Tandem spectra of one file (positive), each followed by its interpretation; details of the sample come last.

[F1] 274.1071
data = {84.960: 3, 141.070: (11, "C11H9+"), 173.097: (4, "C12H13O+"), 187.075: 3, 201.091: (30, "C13H13O2+"), 202.094: 5, 210.950: 4, 218.081: (4, "C12H12NO3+"), 228.066: (14, "C13H10NO3+"), 228.101: (6, "C14H14NO2+"), 229.086: (9, "C14H13O3+"), 232.928: 9, 245.069: 3, 246.112: (85, "C14H16NO3+"), 247.116: 16, 250.938: 5, 274.107: (100, "C15H16NO4+ (precursor)")}
-> The ion is C15H16NO4+. It comes off at 2.8 min.

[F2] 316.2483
data = {81.071: 3, 86.097: 4, 121.066: 3, 130.123: (100, "C7H16NO+"), 131.127: 5, 133.102: 3, 232.931: 4, 298.241: 4, 316.247: (21, "C17H34NO4+ (precursor)")}
-> Best ion formula, uncertain: C17H34NO4+. It comes off at 3.0 min.

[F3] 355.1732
data = {147.044: (3, "C9H7O2+"), 150.055: 3, 163.039: (2, "C9H7O3+"), 201.037: (55, "C6H10NaO6+"), 202.040: 5, 203.053: (13, "C6H12NaO6+"), 221.117: (3, "C13H17O3+"), 355.173: (100, "C16H28NaO7+ (precursor)")}
-> Ion C16H28NaO7+, likely [M+Na]+ of C16H28O7; structure open. It comes off at 2.3 min.

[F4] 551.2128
data = {103.055: 3, 105.070: (27, "C8H9+"), 115.055: (4, "C9H7+"), 131.051: 10, 133.065: (37, "C9H9O+"), 147.046: 3, 161.060: (100, "C10H9O2+"), 162.065: 11, 163.077: 8, 191.070: (62, "C11H11O3+"), 192.076: 8, 193.086: (28, "C11H13O3+"), 194.091: 4}
-> The ion is C27H35O12+. It comes off at 2.3 min.

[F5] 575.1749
data = {147.046: 3, 161.022: 4, 185.044: (6, "C8H9O5+"), 413.068: (5, "C15H18NaO12+"), 413.120: (100, "C20H22NaO8+"), 414.124: 25, 575.173: (58, "C26H32NaO13+ (precursor)")}
-> Ion C26H32NaO13+, likely [M+Na]+ of C26H32O13; structure open. It comes off at 2.1 min.

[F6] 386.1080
data = {85.029: 4, 119.049: (8, "C8H7O+"), 120.044: 15, 127.039: 3, 138.055: 9, 147.044: (100, "C9H7O2+"), 148.047: 11, 163.039: (9, "C9H7O3+"), 208.060: (4, "C10H10NO4+"), 210.058: 3}
-> The ion is C16H20NO10+. It comes off at 2.2 min.
Structure candidates, most likely first: COC(=O)C(O)(CC(=O)O)C(OC(=O)C=Cc1ccc(O)cc1)C(=O)O as [M+NH4]+ (0.18) | Nc1ccccc1C(=O)OC1OC(COC(=O)CC(=O)O)C(O)C(O)C1O as [M+H]+ (in silico) (0.13) | not listed (0.69)

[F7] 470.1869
data = {83.049: (6, "C5H7O+"), 111.044: (14, "C6H7O2+"), 153.055: (12, "C8H9O3+"), 157.050: (26, "C7H9O4+"), 157.088: 4, 171.065: (100, "C8H11O4+"), 172.069: 9}
-> Ion C18H32NO13+, likely [M+NH4]+ of C18H28O13; structure open. It comes off at 2.1 min.

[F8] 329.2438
data = {81.071: (7, "C6H9+"), 89.107: (88, "C4H13N2+"), 90.111: 3, 95.086: 3, 107.050: 7, 121.102: 6, 124.088: 4, 135.117: (12, "C10H15+"), 145.102: (11, "C11H13+"), 163.112: (30, "C11H15O+"), 173.098: 8, 191.110: 8, 207.126: 5, 227.107: 6, 227.128: (100, "C12H19O4+"), 228.131: 12, 240.163: 11, 241.144: (14, "C13H21O4+"), 266.143: 8, 280.154: 14, 283.111: 3, 293.227: 6, 294.205: (24, "C17H28NO3+"), 295.209: 4, 311.232: (30, "C17H31N2O3+"), 312.181: 16, 329.247: (7, "C17H33N2O4+ (precursor)")}
-> Ion C17H33N2O4+, likely [M+H]+ of C17H32N2O4; structure open. It comes off at 2.8 min.

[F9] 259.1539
data = {79.054: (23, "C6H7+"), 81.070: (27, "C6H9+"), 83.050: (5, "C5H7O+"), 85.065: (7, "C5H9O+"), 93.070: (22, "C7H9+"), 95.050: 9, 95.086: (15, "C7H11+"), 97.065: (28, "C6H9O+"), 105.071: 13, 107.049: (31, "C7H7O+"), 107.085: (16, "C8H11+"), 111.045: (8, "C6H7O2+"), 119.087: 14, 121.066: 8, 121.101: (100, "C9H13+"), 122.106: 9, 125.061: 11, 131.085: (19, "C10H11+"), 135.117: (40, "C10H15+"), 145.101: (52, "C11H13+"), 149.096: (30, "C10H13O+"), 155.087: 8, 163.112: (80, "C11H15O+"), 164.117: 9, 172.954: 8, 173.096: (40, "C12H13O+"), 181.122: (24, "C11H17O2+"), 191.107: (73, "C12H15O2+"), 192.113: 9, 200.167: 24, 209.117: (19, "C12H17O3+"), 227.128: (69, "C12H19O4+"), 228.134: 11, 237.912: 10, 241.147: 15, 259.154: (64, "C13H23O5+ (precursor)")}
-> Ion C13H23O5+, likely [M+H]+ of C13H22O5; structure open. It comes off at 2.8 min.

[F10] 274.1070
data = {93.070: (6, "C7H9+"), 121.065: (100, "C8H9O+"), 122.068: 9, 154.050: (23, "C7H8NO3+"), 168.066: (19, "C8H10NO3+"), 274.107: (42, "C15H16NO4+ (precursor)")}
-> Ion C15H16NO4+, likely [M+H]+ of C15H15NO4; structure open. It comes off at 2.4 min.

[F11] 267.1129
data = {81.071: (1, "C6H9+"), 84.960: 1, 91.055: (1, "C7H7+"), 95.086: 1, 105.034: (1, "C7H5O+"), 136.063: (2, "C7H8N2O+•"), 158.999: 1, 163.041: 2, 164.073: 1, 166.051: 1, 181.086: 1, 191.073: 1, 211.124: (1, "C14H15N2+"), 220.909: 1, 221.107: (8, "C15H13N2+"), 222.113: 1, 225.105: 1, 238.112: 1, 239.118: (13, "C15H15N2O+"), 240.124: 2, 249.102: (5, "C16H13N2O+"), 250.108: 2, 267.112: (100, "C16H15N2O2+ (precursor)")}
-> Ion C16H15N2O2+, likely [M+H]+ of C16H14N2O2; structure open. It comes off at 2.5 min.

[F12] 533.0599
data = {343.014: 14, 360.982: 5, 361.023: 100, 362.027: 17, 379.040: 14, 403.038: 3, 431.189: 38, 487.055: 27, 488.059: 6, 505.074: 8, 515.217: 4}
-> Unassigned. It comes off at 2.7 min.

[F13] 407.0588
data = {84.960: 4, 85.028: (6, "C4H5O2+"), 117.035: 5, 131.087: 4, 145.028: (41, "C9H5O2+"), 146.034: 4, 147.044: (11, "C9H7O2+"), 166.050: 8, 177.055: (100, "C10H9O3+"), 178.058: 11, 199.036: (90, "C10H8NaO3+"), 200.043: 11, 209.118: 7, 231.011: (23, "C6H8NaO8+"), 245.031: 4, 407.065: 3}
-> Ion C16H16NaO11+, likely [M+Na]+ of C16H16O11; structure open. It comes off at 2.1 min.
Structure candidates for C16H16O11 [M+Na]+, most likely first: 2-Feruloylhydroxycitric acid, COc1cc(C=CC(=O)OC(C(=O)O)C(O)(CC(=O)O)C(=O)O)ccc1O (0.45) | not listed (0.55)

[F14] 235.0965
data = {85.029: 4, 129.072: 5, 149.060: (6, "C9H9O2+"), 161.096: (7, "C11H13O+"), 174.070: 4, 175.075: (24, "C11H11O2+"), 177.055: (7, "C10H9O3+"), 179.109: 4, 189.091: (18, "C12H13O2+"), 196.063: 6, 203.044: 3, 203.070: (100, "C12H11O3+"), 204.074: 14, 207.104: 4, 217.086: (11, "C13H13O3+"), 235.096: (29, "C13H15O4+ (precursor)")}
-> Ion C13H15O4+, likely [M+H]+ of C13H14O4; structure open. It comes off at 2.8 min.

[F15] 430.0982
data = {80.050: (5, "C5H6N+"), 81.034: (6, "C5H5O+"), 85.028: (26, "C4H5O2+"), 87.008: (10, "C3H3O3+"), 97.028: (17, "C5H5O2+"), 99.045: (5, "C5H7O2+"), 105.018: (17, "C3H5O4+"), 109.028: (13, "C6H5O2+"), 127.039: (26, "C6H7O3+"), 136.040: (6, "C7H6NO2+"), 145.051: 8, 159.031: 7, 164.034: (100, "C8H6NO3+"), 165.038: 11, 182.047: 3, 231.053: 3}
-> Ion C17H20NO12+, likely [M+H]+ of C17H19NO12; structure open. It comes off at 2.2 min.
Structure candidates for C17H19NO12 [M+H]+, most likely first: O=C(O)CC(=O)OCC1OC(OC2Oc3ccccc3N(O)C2=O)C(O)C(O)C1O (in silico) (0.16) | not listed (0.84)

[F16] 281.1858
data = {121.065: (1, "C8H9O+"), 138.079: 2, 208.133: (1, "C12H18NO2+"), 219.186: 1, 235.180: (2, "C14H23N2O+"), 239.088: 1, 263.175: (24, "C15H23N2O2+"), 264.179: 5, 281.185: (100, "C15H25N2O3+ (precursor)")}
-> Ion C15H25N2O3+, likely [M+H]+ of C15H24N2O3; structure open. It comes off at 2.3 min.

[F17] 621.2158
data = {87.045: (3, "C4H7O2+"), 89.060: (3, "C4H9O2+"), 95.011: (2, "C3H4NaO2+"), 113.021: (4, "C3H6NaO3+"), 185.042: (5, "C6H10NaO5+"), 201.037: (13, "C6H10NaO6+"), 203.052: (13, "C6H12NaO6+"), 217.050: (3, "C12H9O4+"), 232.049: 3, 232.071: (50, "C11H13NaO4+•"), 233.077: (15, "C11H14NaO4+"), 234.085: 2, 271.064: 3, 287.055: (14, "C15H11O6+"), 288.062: 3, 411.141: (22, "C21H24NaO7+"), 412.145: 5, 441.159: 2, 621.215: (100, "C28H38NaO14+ (precursor)")}
-> Ion C28H38NaO14+, likely [M+Na]+ of C28H38O14; structure open. It comes off at 2.5 min.
Structure candidates for C28H38O14 [M+Na]+, most likely first: COc1cc(C(OC2OC(CO)C(O)C(O)C2O)C(CO)Oc2c(OC)cc(C=CCO)cc2OC)cc(OC)c1O (0.49) | COc1cc(C(O)C(COC2OC(CO)C(O)C(O)C2O)Oc2c(OC)cc(CC=CO)cc2OC)cc(OC)c1O (0.10) | COc1cc(C(O)C(COC2C(O)OC(CO)C(O)C2O)Oc2c(OC)cc(C=CCO)cc2OC)cc(OC)c1O (0.04) | not listed (0.37)

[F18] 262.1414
data = {81.071: (1, "C6H9+"), 84.960: 1, 90.977: 7, 91.055: (1, "C7H7+"), 93.071: (1, "C7H9+"), 109.102: (3, "C8H13+"), 110.072: 1, 111.045: 4, 111.081: (1, "C7H11O+"), 119.086: (1, "C9H11+"), 121.066: 4, 121.102: (2, "C9H13+"), 125.060: (1, "C7H9O2+"), 131.087: 1, 133.103: 1, 135.082: 1, 135.118: (1, "C10H15+"), 136.075: (4, "C8H10NO+"), 146.059: 2, 147.118: 1, 153.129: 2, 163.114: 7, 175.030: 1, 175.076: (1, "C11H11O2+"), 181.123: (8, "C11H17O2+"), 191.107: (10, "C12H15O2+"), 192.066: 3, 209.120: 1, 220.938: 1, 227.128: 13, 228.134: 2, 240.917: 1, 244.135: 4, 246.115: 1, 247.831: 1, 262.141: (100, "C13H21NNaO3+ (precursor)")}
-> The ion is C13H21NNaO3+. Another ion of the same compound would help confirm this. It comes off at 3.0 min.

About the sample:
Sample origin: Zea mays with Bacillus subtilis
Instrument: Q-Exactive
Preparation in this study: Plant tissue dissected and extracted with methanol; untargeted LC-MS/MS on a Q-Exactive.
Material: corn plant tissue
Treatment: Bacillus subtilis inoculation
Extract: methanol
Project: Corn-Bacillus Interaction V
Keywords: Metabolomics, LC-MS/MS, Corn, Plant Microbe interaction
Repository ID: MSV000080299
